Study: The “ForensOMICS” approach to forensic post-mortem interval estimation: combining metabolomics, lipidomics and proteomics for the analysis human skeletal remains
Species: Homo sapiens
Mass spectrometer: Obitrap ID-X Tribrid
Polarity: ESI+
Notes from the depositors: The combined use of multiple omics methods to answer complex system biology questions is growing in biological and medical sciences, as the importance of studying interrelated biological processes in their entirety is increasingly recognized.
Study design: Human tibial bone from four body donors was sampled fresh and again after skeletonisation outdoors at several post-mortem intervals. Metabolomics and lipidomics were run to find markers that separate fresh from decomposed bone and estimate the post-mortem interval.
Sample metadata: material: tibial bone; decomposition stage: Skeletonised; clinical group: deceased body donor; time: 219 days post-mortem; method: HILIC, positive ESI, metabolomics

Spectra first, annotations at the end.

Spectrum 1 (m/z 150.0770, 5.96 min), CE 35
150.0768 (100, C6H8N5+ precursor), 133.0501 (9, C6H5N4+ loss of NH3), 108.0424 (8, C4H4N4+•), 123.0658 (8, C5H7N4+ loss of HCN), 127.0969 (7), 109.0178 (6)
Spectrum 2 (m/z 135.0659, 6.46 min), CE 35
135.0658 (100, C6H7N4+ precursor), 93.0442 (10, C5H5N2+ loss of CH2N2), 107.0598 (5), 80.0490 (4, C5H6N+ loss of CHN3), 108.0550 (4, C5H6N3+ loss of HCN), 81.0444 (4, C4H5N2+ loss of C2H2N2), 111.0549 (3), 108.0024 (3), 118.0393 (3, C6H4N3+ loss of NH3), 125.0442 (2), 51.0224 (2, C4H3+ loss of C2H4N4)
Spectrum 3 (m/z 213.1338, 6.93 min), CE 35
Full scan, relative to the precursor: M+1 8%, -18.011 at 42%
70.0647 (100, C4H8N+), 112.0863 (22, C5H10N3+), 213.1338 (2, C9H17N4O2+ precursor)
Spectrum 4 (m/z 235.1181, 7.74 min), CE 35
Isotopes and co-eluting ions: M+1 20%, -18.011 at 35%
235.1181 (100, C11H15N4O2+ precursor), 110.0707 (62, C5H8N3+ histidine immonium), 86.0960 (13, C5H12N+), 70.0648 (13, C4H8N+ pyrrolinium (proline/pyrrolidine immonium)), 82.0522 (12), 143.9583 (11), 143.0174 (11), 83.0161 (9)
Spectrum 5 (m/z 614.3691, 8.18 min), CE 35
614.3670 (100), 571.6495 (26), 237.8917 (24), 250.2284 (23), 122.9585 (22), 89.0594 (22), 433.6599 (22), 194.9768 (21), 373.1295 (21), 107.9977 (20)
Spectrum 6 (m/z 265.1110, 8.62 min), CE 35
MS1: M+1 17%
122.0706 (100, C6H8N3+), 144.0470 (30, C6H10NOS+), 81.0443 (9, C4H5N2+), 201.7599 (6), 138.1064 (6), 140.8567 (5), 164.9299 (5), 127.9694 (5)
Spectrum 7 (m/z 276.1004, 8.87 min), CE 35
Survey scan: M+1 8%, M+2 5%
200.0844 (100, C8H14N3OS+ loss of C2H4O3), 141.0110 (35, C5H5N2OS+), 244.0739 (13, C9H14N3O3S+ loss of CH4O), 58.0648 (11, C3H8N+), 185.0609 (10), 60.0804 (9, C3H10N+), 202.1001 (7, C8H16N3OS+ loss of C2H2O3), 276.0995 (7, C10H18N3O4S+ precursor), 83.9898 (5, C3H2NS+), 59.0726 (5), 82.8671 (4), 157.0062 (4), 252.7308 (4), 75.0077 (4), 265.7727 (3), 97.1357 (3)
Spectrum 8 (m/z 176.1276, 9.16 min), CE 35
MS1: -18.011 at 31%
60.0804 (100, C3H10N+), 118.0856 (85, C5H12NO2+ loss of C3H6O), 176.1273 (76, C8H18NO3+ precursor), 58.0648 (75, C3H8N+), 71.0487 (46, C4H7O+), 59.0726 (41), 115.1177 (35), 128.8493 (27), 87.9218 (26), 92.0254 (26), 65.9924 (25)
Spectrum 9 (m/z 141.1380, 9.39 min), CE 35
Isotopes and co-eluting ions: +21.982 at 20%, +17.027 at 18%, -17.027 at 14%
70.0647 (100, C4H8N+ loss of C4H9N), 96.0802 (69, C6H10N+ loss of C2H7N), 72.0803 (50, C4H10N+ loss of C4H7N), 57.9344 (48), 80.9338 (42), 106.0957 (42)
Spectrum 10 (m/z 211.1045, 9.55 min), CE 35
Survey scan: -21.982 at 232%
124.0363 (100, C4H7NNaO2+ loss of C4H9NO), 152.0311 (51, C5H7NNaO3+ loss of C3H9N), 108.0416 (21, C4H7NNaO+), 211.1051 (16, C8H16N2NaO3+ precursor), 103.8964 (15), 157.1007 (14), 78.0500 (13), 60.9771 (12), 201.0933 (12)
Spectrum 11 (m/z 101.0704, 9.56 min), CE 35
59.0600 (100, C2H7N2+ loss of C2H2O), 56.0491 (75, C3H6N+ loss of CH3NO), 55.0539 (48), 68.0551 (48), 83.0601 (42, C4H7N2+ loss of H2O), 83.9972 (40)
Spectrum 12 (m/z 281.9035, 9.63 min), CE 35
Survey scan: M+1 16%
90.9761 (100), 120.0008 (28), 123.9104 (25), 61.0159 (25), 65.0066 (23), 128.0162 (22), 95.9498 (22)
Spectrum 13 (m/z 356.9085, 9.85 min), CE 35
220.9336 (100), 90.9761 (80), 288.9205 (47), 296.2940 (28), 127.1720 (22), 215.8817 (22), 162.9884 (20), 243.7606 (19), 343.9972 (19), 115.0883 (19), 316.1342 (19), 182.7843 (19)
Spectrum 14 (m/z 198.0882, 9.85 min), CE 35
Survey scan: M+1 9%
139.0148 (100, C3H8O4P+ loss of C3H9N), 86.0960 (57, C5H12N+), 112.9992 (47, CH6O4P+ loss of C5H11N), 198.0882 (34, C6H17NO4P+ precursor), 91.0539 (20), 60.0804 (19, C3H10N+), 58.0648 (16, C3H8N+), 95.0600 (16), 53.9790 (8), 60.9674 (8)
Spectrum 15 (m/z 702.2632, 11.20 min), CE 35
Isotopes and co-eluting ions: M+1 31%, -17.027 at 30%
325.1142 (100, C15H19NO7+•), 85.0285 (89, C4H5O2+), 145.0499 (87), 360.1518 (42), 127.0392 (38, C6H7O3+), 163.0605 (31), 97.0286 (17, C5H5O2+), 289.0916 (9), 271.0817 (8), 109.0286 (8, C6H5O2+), 441.8322 (8), 86.8806 (7), 336.8743 (7), 363.3373 (7), 463.1532 (7), 91.9756 (7), 556.9982 (7), 342.7658 (7)

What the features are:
1 (150.0770): Likely formula C6H7N5 ([M+H]+, ion C6H8N5+).
Ranked candidates for C6H7N5 [M+H]+: 3-methyladenine, Cn1cnc(N)c2ncnc1-2 (0.42); 7-Methyladenine, Cn1cnc2ncnc(N)c21 (0.12); CNc1ncnc2nc[nH]c12 (0.07); not listed (0.39)
2 (135.0659): Likely formula C6H6N4 ([M+H]+, ion C6H7N4+).
3 (213.1338): The ion is C9H17N4O2+.
4 (235.1181): Best structure, with high confidence: Cyclo(his-pro), O=C1C(Cc2cnc[nH]2)N=C(O)C2CCCN12 (C11H14N4O2, [M+H]+).
Ranked candidates for C11H14N4O2 [M+H]+: Cyclo(his-pro), O=C1C(Cc2cnc[nH]2)N=C(O)C2CCCN12 (0.91); not listed (0.09)
5 (614.3691): Unknown.
6 (265.1110): The ion is C12H17N4OS+.
7 (276.1004): Best formula C10H17N3O4S as [M+H]+; not identified further.
8 (176.1276): The ion is C8H18NO3+. Likely class: Carboxylic acids and derivatives.
9 (141.1380): The ion is C8H17N2+.
10 (211.1045): Likely formula C8H16N2O3 ([M+Na]+, ion C8H16N2NaO3+).
Ranked candidates for C8H16N2O3 [M+Na]+: DIBOA tetrahexose, C[N+](C)(C)C(CCC(N)=O)C(=O)[O-] (0.25); not listed (0.75)
11 (101.0704): Likely formula C4H8N2O ([M+H]+, ion C4H9N2O+).
Ranked candidates for C4H8N2O [M+H]+: N-(1-aminoethylidene)acetamide, CC(=O)N=C(C)N (0.05); N'-ethenylacetohydrazide, C=CNNC(C)=O (0.05); not listed (0.90)
12 (281.9035): Unknown.
13 (356.9085): No annotation.
14 (198.0882): The ion is C6H17NO4P+.
Ranked candidates for C6H16NO4P [M]+: 2-[hydroxy(methoxy)phosphoryl]oxyethyl-trimethylazanium, COP(=O)([O-])OCC[N+](C)(C)C (0.24); not listed (0.76)
15 (702.2632): The ion is C24H48NO22+. Another ion of the same compound would help confirm this.
